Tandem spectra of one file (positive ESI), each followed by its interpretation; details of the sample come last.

{"Id": "F1", "Precursor": 216.1590, "ChargeState": "1+", "data": {"41.0446": 3.0,"42.0393": 1.7,"43.0232": 2.0,"44.0532": 22.5,"56.9672": 1.3,"57.0711": [4.1, "C4H9+"],"84.9587": 2.4,"86.0614": 3.6,"86.0973": [100.0, "C5H12N+"],"92.0573": 1.7,"112.9910": 1.4,"128.1070": [50.0, "C7H14NO+"],"170.1174": [43.4, "C9H16NO2+"],"174.1499": 4.0,"175.0084": 2.8,"198.0399": 2.4,"198.0535": 2.4,"199.0580": 2.4}}
Call: Ethyl 3-(N-butylacetamido)propionate, CCCCN(CCC(=O)OCC)C(C)=O; C11H21NO3, [M+H]+. No standard was run. Likely class: Carboxylic acids and derivatives. Confidence 0.93. Retention time: 4.4 min.
Possible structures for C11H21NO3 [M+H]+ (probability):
93% Ethyl 3-(N-butylacetamido)propionate, CCCCN(CCC(=O)OCC)C(C)=O
7% other

{"Id": "F2", "Precursor": 136.1118, "ChargeState": "1+", "data": {"51.0239": 2.2,"65.0393": [15.5, "C5H5+"],"77.0372": 2.7,"79.0558": 3.0,"91.0545": [100.0, "C7H7+"],"93.0608": 1.5,"106.0653": 2.9,"120.0806": [11.3, "C8H10N+"],"121.0880": 14.2,"136.1127": [10.0, "C9H14N+ precursor"]}}
Call: Composition C9H14N+; not identified further. Likely class: Benzene and substituted derivatives. Confidence 1.00. Retention time: 0.7 min.

{"Id": "F3", "Precursor": 183.1112, "ChargeState": "1+", "data": {"45.0395": 3.2,"56.0529": 5.8,"56.9430": 3.5,"68.0501": [6.7, "C4H6N+"],"70.0667": 6.3,"77.0384": 3.9,"80.0494": [6.5, "C5H6N+"],"80.9733": 4.2,"82.0545": 17.5,"95.0599": [4.1, "C5H7N2+"],"96.9382": 4.2,"97.0759": [100.0, "C5H9N2+"],"97.9697": 15.5,"98.0596": [43.5, "C5H8NO+"],"98.9837": 7.3,"105.0356": 4.3,"139.0871": [22.9, "C7H11N2O+"],"165.1060": 6.0}}
Call: Composition C9H15N2O2+; not identified further. Confidence 0.99. Retention time: 2.2 min.

{"Id": "F4", "Precursor": 228.1957, "ChargeState": "1+", "data": {"55.0564": 39.6,"67.0561": 80.9,"69.0713": [13.1, "C5H9+"],"77.0400": [8.9, "C6H5+"],"79.0561": 21.3,"81.0708": [56.5, "C6H9+"],"83.0867": [22.9, "C6H11+"],"91.0556": [16.5, "C7H7+"],"93.0708": [16.0, "C7H9+"],"95.0859": [100.0, "C7H11+"],"97.1023": [18.6, "C7H13+"],"107.0847": [9.4, "C8H11+"],"109.1020": [44.1, "C8H13+"],"119.0857": [9.0, "C9H11+"],"121.1015": [8.5, "C9H13+"],"133.0985": 11.1,"175.1475": [29.4, "C13H19+"],"193.1596": [11.8, "C13H21O+"]}}
Call: Composition C13H26NO2+; not identified further. Confidence 1.00. Retention time: 5.1 min.

{"Id": "F5", "Precursor": 348.1804, "ChargeState": "1+", "data": {"77.0391": 3.8,"79.0553": 3.2,"91.0537": [10.9, "C7H7+"],"105.0698": [41.0, "C8H9+"],"107.0490": [38.7, "C7H7O+"],"119.0499": 3.8,"121.0634": [15.0, "C8H9O+"],"133.0645": [100.0, "C9H9O+"],"135.0802": [4.6, "C9H11O+"],"145.0643": [9.4, "C10H9O+"],"147.0811": [4.6, "C10H11O+"],"159.0813": [4.6, "C11H11O+"],"163.0752": [28.2, "C10H11O2+"],"171.0790": 4.0,"181.0854": [16.9, "C10H13O3+"],"207.1000": [10.5, "C12H15O3+"],"225.1154": 4.4,"313.1443": 3.7}}
Call: Composition C19H26NO5+; not identified further. Confidence 1.00. Retention time: 4.8 min.

{"Id": "F6", "Precursor": 296.2575, "ChargeState": "1+", "data": {"45.0366": 20.1,"67.0559": 44.6,"69.0687": [19.8, "C5H9+"],"73.0302": 23.4,"79.0550": [29.8, "C6H7+"],"81.0701": [37.9, "C6H9+"],"89.0615": 24.0,"91.0554": [26.9, "C7H7+"],"93.0702": [36.4, "C7H9+"],"95.0858": [56.4, "C7H11+"],"109.1019": [33.1, "C8H13+"],"123.1174": [23.5, "C9H15+"],"133.0871": 21.4,"135.1159": [28.7, "C10H15+"],"149.1313": [28.0, "C11H17+"],"261.2216": [32.8, "C18H29O+"],"279.2303": [100.0, "C18H31O2+"],"296.2546": 31.9}}
Call: Composition C18H34NO2+; not identified further. Confidence 0.98. Retention time: 5.2 min.

{"Id": "F7", "Precursor": 136.1122, "ChargeState": "1+", "data": {"50.0204": 2.1,"63.0259": 1.7,"65.0401": 20.3,"72.9400": 1.3,"77.0410": 4.6,"79.0517": 2.0,"80.0520": 1.5,"91.0545": [100.0, "C7H7+"],"93.0585": 2.8,"94.0648": 1.5,"106.0653": 3.6,"109.0154": 2.5,"120.0818": [11.7, "C8H10N+"],"121.0893": 11.5,"136.1128": [8.0, "C9H14N+ precursor"]}}
Call: Composition C9H14N+; not identified further. Likely class: Benzene and substituted derivatives. Confidence 1.00. Retention time: 2.2 min.

{"Id": "F8", "Precursor": 404.2064, "ChargeState": "1+", "data": {"69.0355": 8.8,"77.0402": 3.4,"79.0553": 2.1,"81.0345": 1.6,"83.0502": 2.8,"85.0290": 3.2,"91.0554": 2.8,"93.0710": [14.1, "C7H9+"],"99.0454": 1.2,"103.0547": 1.7,"105.0703": [100.0, "C8H9+"],"111.0448": 3.9,"119.0493": 2.5,"121.0653": [44.7, "C8H9O+"],"129.0552": [6.5, "C6H9O3+"],"147.0659": [6.4, "C6H11O4+"],"267.1238": [6.1, "C14H19O5+"],"387.1794": [11.0, "C22H27O6+"]}}
Call: Composition C22H30NO6+; not identified further. Confidence 1.00. Retention time: 5.4 min.

{"Id": "F9", "Precursor": 294.2415, "ChargeState": "1+", "data": {"67.0558": 53.3,"79.0554": [70.4, "C6H7+"],"81.0715": 80.6,"91.0555": [56.6, "C7H7+"],"93.0699": [100.0, "C7H9+"],"95.0873": 60.3,"105.0700": [46.1, "C8H9+"],"107.0869": [67.3, "C8H11+"],"119.0869": [50.8, "C9H11+"],"121.1041": 61.6,"133.0999": [43.4, "C10H13+"],"135.1178": [58.6, "C10H15+"],"145.1005": [49.2, "C11H13+"],"185.1348": 36.4,"187.1465": 67.5,"241.1919": 40.3,"259.2069": [47.0, "C18H27O+"],"277.2162": [68.8, "C18H29O2+"]}}
Call: Composition C18H32NO2+; not identified further. Confidence 0.97. Retention time: 4.7 min.

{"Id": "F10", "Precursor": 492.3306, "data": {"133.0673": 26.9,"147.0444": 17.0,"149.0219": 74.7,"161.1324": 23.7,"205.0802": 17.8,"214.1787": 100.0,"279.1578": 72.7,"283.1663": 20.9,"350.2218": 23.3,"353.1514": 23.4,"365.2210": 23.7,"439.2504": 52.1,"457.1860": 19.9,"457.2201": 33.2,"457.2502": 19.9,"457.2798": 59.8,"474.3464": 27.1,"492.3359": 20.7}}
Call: Unassigned. Retention time: 4.7 min.

{"Id": "F11", "Precursor": 230.1753, "ChargeState": "1+", "data": {"41.0427": 18.1,"43.0585": 17.7,"55.0568": 27.0,"67.0569": 23.7,"69.0713": [53.1, "C5H9+"],"79.0541": [29.4, "C6H7+"],"81.0707": [45.2, "C6H9+"],"83.0867": [58.9, "C6H11+"],"93.0704": [49.0, "C7H9+"],"107.0853": [57.5, "C8H11+"],"111.0846": 18.9,"114.0928": 17.0,"121.1015": [34.2, "C9H13+"],"149.1323": [51.4, "C11H17+"],"166.1584": [100.0, "C11H20N+"],"167.1405": 27.7,"194.1550": [95.8, "C12H20NO+"],"212.1658": [60.1, "C12H22NO2+"]}}
Call: Level 3: related to the [M+H]+ ion of Dodecanedioic acid, O=C(O)CCCCCCCCCCC(=O)O, with +HN -O (-0.9840 Da). So [M+H]+ of C12H23NO3. Suggests O replaced by NH (such as acid to amide). The scaffold is a hypothesis. Retention time: 4.4 min.

{"Id": "F12", "Precursor": 192.1374, "ChargeState": "1+", "data": {"44.0168": 4.8,"55.0586": 2.1,"65.0417": 15.5,"72.0449": [6.9, "C3H6NO+"],"72.9395": 6.2,"91.0544": [77.3, "C7H7+"],"93.0756": 2.8,"100.0744": [4.8, "C5H10NO+"],"100.9318": 4.8,"119.0480": [100.0, "C8H7O+"],"192.1404": [15.3, "C12H18NO+ precursor"]}}
Call: Composition C12H18NO+; not identified further. Confidence 1.00. Retention time: 4.9 min.

{"Id": "F13", "Precursor": 226.1799, "ChargeState": "1+", "data": {"41.0434": 36.9,"55.0555": [70.1, "C4H7+"],"67.0576": 43.0,"69.0723": 42.2,"79.0551": [54.2, "C6H7+"],"81.0699": [50.3, "C6H9+"],"83.0863": [29.3, "C6H11+"],"91.0543": [46.5, "C7H7+"],"93.0706": [81.3, "C7H9+"],"95.0864": [59.3, "C7H11+"],"107.0849": [47.3, "C8H11+"],"114.0899": [32.5, "C6H12NO+"],"121.1031": 55.9,"131.0820": 40.7,"138.1292": 31.8,"163.1463": 51.9,"180.1740": [100.0, "C12H22N+"],"226.1763": 40.7}}
Call: Composition C13H24NO2+; not identified further. Confidence 1.00. Retention time: 4.9 min.

{"Id": "F14", "Precursor": 294.2424, "ChargeState": "1+", "data": {"67.0552": [38.8, "C5H7+"],"69.0719": 26.5,"79.0559": 54.1,"81.0710": [45.8, "C6H9+"],"91.0545": [43.2, "C7H7+"],"93.0700": [43.0, "C7H9+"],"95.0850": [37.2, "C7H11+"],"107.0854": [31.5, "C8H11+"],"119.0846": [33.2, "C9H11+"],"129.0716": 25.0,"143.0850": [28.8, "C11H11+"],"147.1153": [24.1, "C11H15+"],"167.1052": [26.6, "C10H15O2+"],"179.1432": [25.7, "C12H19O+"],"241.1960": [27.5, "C18H25+"],"259.2032": [27.3, "C18H27O+"],"277.2145": [100.0, "C18H29O2+"],"294.2411": [89.9, "C18H32NO2+ precursor"]}}
Call: Composition C18H32NO2+; not identified further. Confidence 0.98. Retention time: 5.3 min.

{"Id": "F15", "Precursor": 198.1483, "ChargeState": "1+", "data": {"41.0424": 15.3,"53.0408": 14.4,"55.0560": 28.2,"57.0339": [20.6, "C3H5O+"],"67.0564": 73.8,"77.0398": [66.4, "C6H5+"],"79.0548": [100.0, "C6H7+"],"81.0720": 34.2,"83.0518": 16.6,"91.0551": [64.3, "C7H7+"],"93.0701": [87.8, "C7H9+"],"95.0843": [21.7, "C7H11+"],"97.0649": [17.9, "C6H9O+"],"105.0700": [16.9, "C8H9+"],"107.0862": [46.0, "C8H11+"],"117.0704": [18.8, "C9H9+"],"119.0850": [19.8, "C9H11+"],"135.1156": [70.9, "C10H15+"]}}
Call: Composition C11H20NO2+; not identified further. Confidence 1.00. Retention time: 3.7 min.

{"Id": "F16", "Precursor": 278.2459, "ChargeState": "1+", "data": {"67.0554": [87.6, "C5H7+"],"79.0559": 74.0,"81.0704": [100.0, "C6H9+"],"91.0551": [18.4, "C7H7+"],"93.0689": [46.5, "C7H9+"],"95.0849": [80.3, "C7H11+"],"99.0435": 47.1,"105.0717": 37.8,"107.0861": [33.3, "C8H11+"],"109.1013": [28.5, "C8H13+"],"121.1039": 26.5,"123.1172": [22.3, "C9H15+"],"131.0850": [21.2, "C10H11+"],"145.1023": [20.3, "C11H13+"],"149.0228": 52.0,"163.1467": [33.9, "C12H19+"],"173.1324": 21.2,"261.2191": [19.5, "C18H29O+"]}}
Call: Composition C18H32NO+; not identified further. Confidence 0.98. Retention time: 5.5 min.

{"Id": "F17", "Precursor": 504.1927, "ChargeState": "1+", "data": {"85.0264": 4.6,"97.0284": [16.1, "C5H5O2+"],"99.0399": 2.5,"109.0275": [51.0, "C6H5O2+"],"113.0600": [22.7, "C6H9O2+"],"127.0399": [12.8, "C6H7O3+"],"129.0524": 5.7,"141.0546": [13.4, "C7H9O3+"],"145.0482": [22.7, "C6H9O4+"],"157.0437": 9.4,"159.0618": 6.3,"169.0470": 16.3,"187.0569": 25.8,"201.0703": [7.1, "C16H9+"],"219.0871": [100.0, "C9H15O6+"]}}
Call: Ion C18H34NO15+, likely [M+NH4]+ of C18H30O15; structure open. Confidence 0.93. Retention time: 1.0 min.

{"Id": "F18", "Precursor": 418.2425, "ChargeState": "1+", "data": {"83.0520": 11.7,"101.0626": 30.9,"109.1055": 5.4,"111.0445": [56.5, "C6H7O2+"],"129.0576": 45.1,"155.1081": 9.6,"183.1011": [41.7, "C10H15O3+"],"201.1104": [100.0, "C10H17O4+"],"311.1566": 31.8,"329.1682": 14.0,"383.2454": 50.4,"401.1859": 5.2,"401.1991": 10.3,"401.2175": [66.8, "C20H33O8+"],"401.2495": 15.5}}
Call: Composition C20H36NO8+; not identified further. Confidence 1.00. Retention time: 5.3 min.

{"Id": "F19", "Precursor": 390.2130, "ChargeState": "1+", "data": {"46.0690": 2.9,"55.0529": [4.5, "C4H7+"],"101.0590": [9.1, "C5H9O2+"],"111.0420": 11.4,"127.0721": 5.8,"133.0647": [10.4, "C9H9O+"],"141.0986": 4.1,"155.0693": [30.5, "C8H11O3+"],"173.0800": [56.1, "C8H13O4+"],"227.1276": [7.8, "C12H19O4+"],"245.1413": 6.8,"267.0133": 5.6,"273.1855": 2.9,"344.0982": 6.4,"354.1264": 6.5,"355.0706": 3.3,"372.0913": 8.3,"373.1830": [100.0, "C18H29O8+"]}}
Call: Ion C18H32NO8+, likely [M+NH4]+ of C18H28O8; structure open. Confidence 0.96. Retention time: 4.7 min.
Possible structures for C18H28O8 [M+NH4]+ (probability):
11% O=C1CCCCC(=O)OCCOC(=O)CCCCC(=O)OCCCCO1 (in silico)
89% other

{"Id": "F20", "Precursor": 244.1898, "ChargeState": "1+", "data": {"55.0567": 34.5,"67.0552": [19.4, "C5H7+"],"69.0716": 31.9,"79.0547": [24.8, "C6H7+"],"81.0705": [48.5, "C6H9+"],"83.0871": 44.5,"91.0547": [17.8, "C7H7+"],"93.0699": [20.9, "C7H9+"],"95.0854": [41.1, "C7H11+"],"97.0657": [17.2, "C6H9O+"],"97.1011": [22.7, "C7H13+"],"107.0866": [34.9, "C8H11+"],"121.1006": [31.7, "C9H13+"],"163.1484": [29.9, "C12H19+"],"180.1742": [100.0, "C12H22N+"],"198.1838": [17.0, "C12H24NO+"],"208.1682": [89.1, "C13H22NO+"],"226.1800": [63.0, "C13H24NO2+"]}}
Call: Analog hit: Brassylic acid | O=C(O)CCCCCCCCCCCC(=O)O | [M+H]+ | delta -0.9840 | +HN -O. So [M+H]+ of C13H25NO3. Most simply O replaced by NH (such as acid to amide), position undetermined. The scaffold is a hypothesis. Retention time: 4.9 min.

{"Id": "F21", "Precursor": 200.1647, "ChargeState": "1+", "data": {"41.0422": 11.9,"55.0566": 19.5,"65.0394": [6.4, "C5H5+"],"67.0558": 57.1,"69.0716": 23.7,"77.0402": 6.4,"79.0553": [32.5, "C6H7+"],"81.0707": [91.4, "C6H9+"],"85.0652": [8.0, "C5H9O+"],"91.0551": [11.4, "C7H7+"],"93.0709": [10.5, "C7H9+"],"95.0859": [100.0, "C7H11+"],"105.0700": [8.6, "C8H9+"],"119.0856": [8.8, "C9H11+"],"123.1163": [7.0, "C9H15+"],"147.1160": [14.8, "C11H15+"],"165.1260": [8.2, "C11H17O+"],"183.1389": [5.8, "C11H19O2+"]}}
Call: Composition C11H22NO2+; not identified further. Confidence 0.98. Retention time: 4.1 min.

{"Id": "F22", "Precursor": 216.1598, "ChargeState": "1+", "data": {"55.0561": 18.9,"67.0565": 25.7,"69.0724": 92.6,"79.0548": [45.9, "C6H7+"],"81.0703": [22.1, "C6H9+"],"93.0709": [59.3, "C7H9+"],"95.0887": 40.4,"96.0832": 19.9,"97.0652": [54.1, "C6H9O+"],"107.0860": [57.7, "C8H11+"],"109.1015": [37.2, "C8H13+"],"111.1193": 22.4,"135.1157": [100.0, "C10H15+"],"152.1452": 78.2,"153.1298": 39.9,"170.1576": 21.0,"180.1389": [83.8, "C11H18NO+"],"198.1485": [66.7, "C11H20NO2+"]}}
Call: Ion C11H22NO3+, likely [M+H]+ of C11H21NO3; structure open. Likely class: Fatty Acyls. Confidence 1.00. Retention time: 3.9 min.
Possible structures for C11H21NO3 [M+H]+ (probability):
18% 11-amino-11-oxoundecanoic acid, NC(=O)CCCCCCCCCC(=O)O (in silico)
82% other

{"Id": "F23", "Precursor": 340.2332, "ChargeState": "1+", "data": {"45.0369": 23.6,"46.0723": 7.2,"55.0545": [7.9, "C4H7+"],"57.0717": 10.7,"73.0291": [70.6, "C3H5O2+"],"73.0671": 13.6,"89.0598": [86.3, "C4H9O2+"],"95.0531": 6.9,"101.0964": [39.0, "C6H13O+"],"117.0580": 11.5,"133.0819": 36.7,"145.1250": 8.5,"151.0972": [4.3, "C6H15O4+"],"189.1502": [14.6, "C10H21O3+"],"295.2106": [100.0, "C14H31O6+"]}}
Call: Ion C15H34NO7+, likely [M+NH4]+ of C15H30O7; structure open. Confidence 0.91. Retention time: 4.2 min.
Possible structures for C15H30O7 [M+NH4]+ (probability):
23% CCCCOCCOCCOCCOCCOCCOC=O (in silico)
77% other

{"Id": "F24", "Precursor": 207.1592, "ChargeState": "1+", "data": {"41.0430": 6.8,"43.0209": 2.1,"45.0368": 100.0,"55.0564": 11.6,"57.0722": 19.4,"59.0502": 1.0,"83.0876": 2.7,"89.0607": [47.4, "C4H9O2+"],"91.0557": 1.1,"101.0966": [8.6, "C6H13O+"],"133.0180": 1.1,"133.0856": [4.8, "C6H13O3+"],"151.0960": [2.4, "C6H15O4+"]}}
Call: Level 2: Triethylene glycol monobutyl ether | C10H22O4 | [M+H]+ | C(COCCCC)OCCOCCO. Retention time: 3.5 min.

{"Id": "F25", "Precursor": 242.2113, "ChargeState": "1+", "data": {"43.0210": 21.6,"55.0563": 25.9,"67.0548": [57.9, "C5H7+"],"69.0717": 12.1,"79.0532": [31.0, "C6H7+"],"81.0711": [84.5, "C6H9+"],"83.0853": [60.1, "C6H11+"],"85.0662": [17.9, "C5H9O+"],"93.0720": 29.0,"95.0849": [100.0, "C7H11+"],"97.1019": [38.2, "C7H13+"],"109.1017": [45.6, "C8H13+"],"119.0871": 12.7,"123.1162": [13.0, "C9H15+"],"137.1297": 19.4,"179.1711": 19.5,"189.1672": 24.0,"225.1855": [90.0, "C14H25O2+"]}}
Call: Composition C14H28NO2+; not identified further. Confidence 0.97. Retention time: 5.3 min.

{"Id": "F26", "Precursor": 122.0972, "ChargeState": "1+", "data": {"41.0410": 2.4,"53.0412": 8.6,"56.0508": [1.9, "C3H6N+"],"65.0393": [4.8, "C5H5+"],"67.0449": 1.5,"77.0392": [27.2, "C6H5+"],"78.0333": [2.8, "C5H4N+"],"79.0554": [33.4, "C6H7+"],"80.0528": 4.5,"81.0721": 2.8,"92.0543": 1.8,"93.0570": 4.5,"93.0674": 1.8,"106.0658": [26.7, "C7H8N+"],"107.0724": 6.5,"107.0810": 5.8,"120.0817": 19.4,"122.0965": [100.0, "C8H12N+ precursor"]}}
Call: Ion C8H12N+, likely [M+H]+ of C8H11N; structure open. Confidence 0.98. Retention time: 2.1 min.
Possible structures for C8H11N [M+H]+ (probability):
15% 2,4,6-Trimethylpyridine, Cc1cc(C)nc(C)c1
6% 2,3,6-trimethylpyridine, Cc1ccc(C)c(C)n1
4% 2,3,5-Trimethylpyridine, Cc1cnc(C)c(C)c1
75% other

{"Id": "F27", "Precursor": 240.1958, "ChargeState": "1+", "data": {"55.0563": 27.8,"65.0416": 14.7,"67.0553": [54.1, "C5H7+"],"69.0717": 16.2,"77.0405": 25.1,"79.0544": [68.8, "C6H7+"],"81.0702": [54.8, "C6H9+"],"83.0837": 16.2,"91.0536": [40.5, "C7H7+"],"93.0693": [46.2, "C7H9+"],"95.0862": [100.0, "C7H11+"],"97.1004": [9.4, "C7H13+"],"105.0686": [16.0, "C8H9+"],"107.0859": [15.7, "C8H11+"],"109.1020": [15.4, "C8H13+"],"121.1009": [18.1, "C9H13+"],"135.1140": 9.6,"187.1479": [14.2, "C14H19+"]}}
Call: Composition C14H26NO2+; not identified further. Confidence 0.99. Retention time: 5.3 min.

{"Id": "F28", "Precursor": 296.2064, "ChargeState": "1+", "data": {"44.9004": 2.8,"45.0377": 37.3,"46.0689": 6.1,"57.0713": [7.2, "C4H9+"],"73.0292": [100.0, "C3H5O2+"],"73.0642": [5.9, "C4H9O+"],"84.9607": 2.9,"89.0598": [80.7, "C4H9O2+"],"101.0964": [33.0, "C6H13O+"],"107.0728": 3.8,"117.0912": [6.9, "C6H13O2+"],"133.0881": 30.4,"145.1239": 13.4,"149.0222": 16.2,"195.1254": 18.5,"250.1107": 21.0,"251.1852": [71.9, "C12H27O5+"],"279.1764": 9.8}}
Call: Composition C13H30NO6+; not identified further. Confidence 0.93. Retention time: 4.2 min.

{"Id": "F29", "Precursor": 158.1174, "ChargeState": "1+", "data": {"41.0421": 13.3,"44.0160": 4.7,"53.0422": 2.9,"55.0201": 4.0,"55.0564": 14.0,"57.0364": 4.0,"65.0410": 6.6,"67.0562": 44.0,"69.0715": 9.2,"72.0452": 3.3,"77.0401": 6.5,"79.0550": [16.0, "C6H7+"],"81.0712": [14.7, "C6H9+"],"91.0547": [7.3, "C7H7+"],"93.0711": [14.5, "C7H9+"],"95.0864": [100.0, "C7H11+"],"97.0651": [4.2, "C6H9O+"],"120.0793": 3.1}}
Call: Composition C8H16NO2+; not identified further. Likely class: Oxanes. Confidence 1.00. Retention time: 2.4 min.

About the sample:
Source given for the study: unidentified soil organisms
MS platform: TripleTOF 5600
Sample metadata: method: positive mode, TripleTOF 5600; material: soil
Project: Nitrogen deposition soil samples
Keywords: untargeted soil metabolomics
MassIVE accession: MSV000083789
